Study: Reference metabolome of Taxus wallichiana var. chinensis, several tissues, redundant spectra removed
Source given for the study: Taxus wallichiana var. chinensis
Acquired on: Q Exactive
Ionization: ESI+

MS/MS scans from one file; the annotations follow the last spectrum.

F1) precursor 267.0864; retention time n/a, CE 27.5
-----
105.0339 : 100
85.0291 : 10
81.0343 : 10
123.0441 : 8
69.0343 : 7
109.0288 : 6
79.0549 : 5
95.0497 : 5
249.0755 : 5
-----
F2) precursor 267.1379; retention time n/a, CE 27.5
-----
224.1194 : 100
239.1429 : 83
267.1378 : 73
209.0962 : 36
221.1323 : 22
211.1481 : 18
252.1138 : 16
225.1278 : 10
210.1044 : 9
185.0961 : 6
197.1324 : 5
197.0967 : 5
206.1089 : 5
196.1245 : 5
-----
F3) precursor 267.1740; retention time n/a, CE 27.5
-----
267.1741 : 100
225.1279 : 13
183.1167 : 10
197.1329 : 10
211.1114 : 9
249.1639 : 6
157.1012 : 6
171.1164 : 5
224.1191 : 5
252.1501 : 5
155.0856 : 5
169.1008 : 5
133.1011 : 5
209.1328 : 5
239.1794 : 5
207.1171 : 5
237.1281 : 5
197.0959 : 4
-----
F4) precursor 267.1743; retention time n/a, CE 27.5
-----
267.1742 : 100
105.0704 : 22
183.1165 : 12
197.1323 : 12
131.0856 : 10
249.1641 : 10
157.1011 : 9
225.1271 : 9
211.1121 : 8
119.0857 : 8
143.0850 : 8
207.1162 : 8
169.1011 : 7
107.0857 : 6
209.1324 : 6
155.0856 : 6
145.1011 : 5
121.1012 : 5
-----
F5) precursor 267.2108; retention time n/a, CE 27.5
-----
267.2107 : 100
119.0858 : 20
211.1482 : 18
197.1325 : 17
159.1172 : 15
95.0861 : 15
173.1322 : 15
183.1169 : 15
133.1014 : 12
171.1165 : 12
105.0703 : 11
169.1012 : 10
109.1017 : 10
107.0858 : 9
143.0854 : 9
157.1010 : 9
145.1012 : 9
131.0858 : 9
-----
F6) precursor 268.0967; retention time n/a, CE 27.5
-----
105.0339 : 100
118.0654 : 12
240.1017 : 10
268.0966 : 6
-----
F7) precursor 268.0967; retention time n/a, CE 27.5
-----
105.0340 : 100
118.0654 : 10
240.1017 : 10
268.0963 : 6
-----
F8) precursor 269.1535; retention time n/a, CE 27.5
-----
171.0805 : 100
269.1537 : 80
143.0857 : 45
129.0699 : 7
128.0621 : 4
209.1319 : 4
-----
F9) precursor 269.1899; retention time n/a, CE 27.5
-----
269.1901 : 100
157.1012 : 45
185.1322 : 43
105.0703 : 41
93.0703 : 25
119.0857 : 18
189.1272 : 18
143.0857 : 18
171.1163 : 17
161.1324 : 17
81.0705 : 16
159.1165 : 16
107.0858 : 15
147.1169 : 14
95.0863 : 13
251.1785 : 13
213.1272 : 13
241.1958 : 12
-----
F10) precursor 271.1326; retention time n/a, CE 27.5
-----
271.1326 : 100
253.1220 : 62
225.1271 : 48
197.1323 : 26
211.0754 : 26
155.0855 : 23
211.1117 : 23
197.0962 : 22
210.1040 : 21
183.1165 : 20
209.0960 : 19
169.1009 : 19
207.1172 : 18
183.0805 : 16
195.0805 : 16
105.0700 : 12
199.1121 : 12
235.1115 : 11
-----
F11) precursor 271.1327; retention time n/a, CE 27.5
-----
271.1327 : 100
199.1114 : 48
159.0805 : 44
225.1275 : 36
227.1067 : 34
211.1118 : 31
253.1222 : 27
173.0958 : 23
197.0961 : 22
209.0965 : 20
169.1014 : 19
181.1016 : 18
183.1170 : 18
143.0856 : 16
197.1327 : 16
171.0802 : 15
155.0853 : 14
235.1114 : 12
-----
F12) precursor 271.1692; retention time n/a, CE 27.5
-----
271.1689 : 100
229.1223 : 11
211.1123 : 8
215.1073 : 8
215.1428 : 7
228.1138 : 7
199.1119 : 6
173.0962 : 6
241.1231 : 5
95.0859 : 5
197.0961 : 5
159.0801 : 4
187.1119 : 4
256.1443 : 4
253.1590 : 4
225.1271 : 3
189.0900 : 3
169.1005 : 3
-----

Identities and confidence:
F1 (267.0864): Composition C13H15O6+; not identified further. Confidence 1.00.
Fragment ions: m/z 69.0343 C4H5O+; m/z 79.0549 C6H7+; m/z 81.0343 C5H5O+; m/z 85.0291 C4H5O2+; m/z 95.0497 C6H7O+; m/z 105.0339 C7H5O+; m/z 109.0288 C6H5O2+; m/z 123.0441 C7H7O2+; m/z 249.0755 C13H13O5+ (H2O lost)
Possible structures (probability): 0.42 vacciniin, O=C(OCC1OC(O)C(O)C(O)C1O)c1ccccc1 as [M+H-H2O]+; 0.04 O=C(OC1C(CO)OC(O)C(O)C1O)c1ccccc1 as [M+H-H2O]+; 0.03 O=C(OC1C(O)C2COC(O2)C1O)c1ccccc1 as [M+H]+; 0.03 O=C(OC1C2OCC(O2)C(O)C1O)c1ccccc1 as [M+H]+; 0.03 O=C(OC1C2COC(O2)C(O)C1O)c1ccccc1 as [M+H]+; 0.45 none of these
F2 (267.1379): Composition C18H19O2+; not identified further.
Fragment ions: m/z 185.0961 C13H13O+ (C5H6O lost); m/z 197.0967 C14H13O+ (C4H6O lost); m/z 197.1324 C15H17+ (C3H2O2 lost); m/z 209.0962 C15H13O+ (C3H6O lost); m/z 211.1481 C16H19+ (C2O2 lost); m/z 221.1323 C17H17+ (CH2O2 lost); m/z 224.1194 C16H16O+•; m/z 225.1278 C16H17O+ (C2H2O lost); m/z 239.1429 C17H19O+ (CO lost); m/z 252.1138 C17H16O2+•; m/z 267.1378 precursor
F3 (267.1740): Composition C19H23O+; not identified further. Confidence 1.00.
Fragment ions: m/z 133.1011 C10H13+; m/z 155.0856 C12H11+; m/z 157.1012 C12H13+; m/z 169.1008 C13H13+ (C6H10O lost); m/z 171.1164 C13H15+ (C6H8O lost); m/z 183.1167 C14H15+ (C5H8O lost); m/z 197.0959 C14H13O+ (C5H10 lost); m/z 197.1329 C15H17+ (C4H6O lost); m/z 207.1171 C16H15+ (C3H8O lost); m/z 209.1328 C16H17+ (C3H6O lost); m/z 211.1114 C15H15O+ (C4H8 lost); m/z 224.1191 C16H16O+•; m/z 225.1279 C16H17O+ (C3H6 lost); m/z 237.1281 C17H17O+ (C2H6 lost); m/z 239.1794 C18H23+ (CO lost); m/z 249.1639 C19H21+ (H2O lost); m/z 267.1741 precursor
F4 (267.1743): Composition C19H23O+; not identified further. Confidence 1.00.
Fragment ions: m/z 105.0704 C8H9+; m/z 107.0857 C8H11+; m/z 119.0857 C9H11+; m/z 121.1012 C9H13+; m/z 131.0856 C10H11+; m/z 143.0850 C11H11+; m/z 145.1011 C11H13+; m/z 155.0856 C12H11+; m/z 157.1011 C12H13+; m/z 169.1011 C13H13+ (C6H10O lost); m/z 183.1165 C14H15+ (C5H8O lost); m/z 197.1323 C15H17+ (C4H6O lost); m/z 207.1162 C16H15+ (C3H8O lost); m/z 209.1324 C16H17+ (C3H6O lost); m/z 211.1121 C15H15O+ (C4H8 lost); m/z 225.1271 C16H17O+ (C3H6 lost); m/z 249.1641 C19H21+ (H2O lost); m/z 267.1742 precursor
F5 (267.2108): Composition C20H27+; not identified further.
Fragment ions: m/z 95.0861 C7H11+; m/z 105.0703 C8H9+; m/z 107.0858 C8H11+; m/z 109.1017 C8H13+; m/z 119.0858 C9H11+; m/z 131.0858 C10H11+; m/z 133.1014 C10H13+; m/z 143.0854 C11H11+; m/z 145.1012 C11H13+; m/z 157.1010 C12H13+; m/z 159.1172 C12H15+; m/z 169.1012 C13H13+ (C7H14 lost); m/z 171.1165 C13H15+ (C7H12 lost); m/z 173.1322 C13H17+ (C7H10 lost); m/z 183.1169 C14H15+ (C6H12 lost); m/z 197.1325 C15H17+ (C5H10 lost); m/z 211.1482 C16H19+ (C4H8 lost); m/z 267.2107 precursor
F6 (268.0967): Composition C16H14NO3+; not identified further. Confidence 0.99.
Fragment ions: m/z 105.0339 C7H5O+; m/z 118.0654 C8H8N+; m/z 240.1017 C15H14NO2+ (CO lost); m/z 268.0966 precursor
F7 (268.0967): Composition C16H14NO3+; not identified further.
Fragment ions: m/z 105.0340 C7H5O+; m/z 118.0654 C8H8N+; m/z 240.1017 C15H14NO2+ (CO lost); m/z 268.0963 precursor
F8 (269.1535): Composition C18H21O2+; not identified further. Confidence 0.97.
Fragment ions: m/z 129.0699 C10H9+; m/z 143.0857 C11H11+; m/z 171.0805 C12H11O+ (C6H10O lost); m/z 209.1319 C16H17+ (C2H4O2 lost); m/z 269.1537 precursor
F9 (269.1899): Composition C19H25O+; not identified further. Class: Steroids and steroid derivatives.
Fragment ions: m/z 81.0705 C6H9+; m/z 93.0703 C7H9+; m/z 95.0863 C7H11+; m/z 105.0703 C8H9+; m/z 107.0858 C8H11+; m/z 119.0857 C9H11+; m/z 143.0857 C11H11+; m/z 147.1169 C11H15+; m/z 157.1012 C12H13+; m/z 159.1165 C12H15+; m/z 161.1324 C12H17+; m/z 171.1163 C13H15+ (C6H10O lost); m/z 185.1322 C14H17+ (C5H8O lost); m/z 189.1272 C13H17O+ (C6H8 lost); m/z 213.1272 C15H17O+ (C4H8 lost); m/z 241.1958 C18H25+ (CO lost); m/z 269.1901 precursor
F10 (271.1326): Composition C17H19O3+; not identified further.
Fragment ions: m/z 105.0700 C8H9+; m/z 155.0855 C12H11+; m/z 169.1009 C13H13+; m/z 183.0805 C13H11O+ (C4H8O2 lost); m/z 183.1165 C14H15+ (C3H4O3 lost); m/z 195.0805 C14H11O+ (C3H8O2 lost); m/z 197.0962 C14H13O+ (C3H6O2 lost); m/z 197.1323 C15H17+ (C2H2O3 lost); m/z 199.1121 C14H15O+ (C3H4O2 lost); m/z 207.1172 C16H15+ (CH2O2 + H2O lost); m/z 209.0960 C15H13O+ (C2H6O2 lost); m/z 210.1040 C15H14O+•; m/z 211.0754 C14H11O2+ (C3H8O lost); m/z 211.1117 C15H15O+ (C2H4O2 lost); m/z 225.1271 C16H17O+ (CH2O2 lost); m/z 235.1115 C17H15O+ (2 H2O lost); m/z 253.1220 C17H17O2+ (H2O lost); m/z 271.1326 precursor
F11 (271.1327): Composition C17H19O3+; not identified further. Confidence 1.00.
Fragment ions: m/z 143.0856 C11H11+; m/z 155.0853 C12H11+; m/z 159.0805 C11H11O+; m/z 169.1014 C13H13+; m/z 171.0802 C12H11O+; m/z 173.0958 C12H13O+ (C5H6O2 lost); m/z 181.1016 C14H13+ (C3H6O3 lost); m/z 183.1170 C14H15+ (C3H4O3 lost); m/z 197.0961 C14H13O+ (C3H6O2 lost); m/z 197.1327 C15H17+ (C2H2O3 lost); m/z 199.1114 C14H15O+ (C3H4O2 lost); m/z 209.0965 C15H13O+ (C2H6O2 lost); m/z 211.1118 C15H15O+ (C2H4O2 lost); m/z 225.1275 C16H17O+ (CH2O2 lost); m/z 227.1067 C15H15O2+ (C2H4O lost); m/z 235.1114 C17H15O+ (2 H2O lost); m/z 253.1222 C17H17O2+ (H2O lost); m/z 271.1327 precursor
F12 (271.1692): Composition C18H23O2+; not identified further. Confidence 1.00.
Fragment ions: m/z 95.0859 C7H11+; m/z 159.0801 C11H11O+; m/z 169.1005 C13H13+; m/z 173.0962 C12H13O+ (C6H10O lost); m/z 187.1119 C13H15O+ (C5H8O lost); m/z 197.0961 C14H13O+ (C4H10O lost); m/z 199.1119 C14H15O+ (C4H8O lost); m/z 211.1123 C15H15O+ (C3H8O lost); m/z 215.1073 C14H15O2+ (C4H8 lost); m/z 215.1428 C15H19O+ (C3H4O lost); m/z 225.1271 C16H17O+ (C2H6O lost); m/z 228.1138 C15H16O2+•; m/z 229.1223 C15H17O2+ (C3H6 lost); m/z 241.1231 C16H17O2+ (C2H6 lost); m/z 253.1590 C18H21O+ (H2O lost); m/z 271.1689 precursor
